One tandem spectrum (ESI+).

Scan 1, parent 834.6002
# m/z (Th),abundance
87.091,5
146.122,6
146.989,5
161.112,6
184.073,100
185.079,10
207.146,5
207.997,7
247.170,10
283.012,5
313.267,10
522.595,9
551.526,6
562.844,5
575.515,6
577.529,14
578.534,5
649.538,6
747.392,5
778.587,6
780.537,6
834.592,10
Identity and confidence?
Level 3: PC 40:6 | C48H84NO8P | [M+H]+. Observed at 13.2 min.
Assigned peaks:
- m/z 184.073 C5H15NO4P+
- m/z 247.170 C16H23O2+
- m/z 575.515 C34H72O4P+
- m/z 834.592 C48H85NO8P+ precursor

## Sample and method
Source given for the study: Homo sapiens
Mass spectrometer: maXis
Study design: Co-cultures of cystic fibrosis sputum samples with fermented food samples were grown in the WinCF system. Designs include fermented foods alone, sputum alone, sputum with food, and fermented foods at varying pH.
Run details: material: fermented food; food sample: FF12
Data set: CF Sputum vs. Food
Accession: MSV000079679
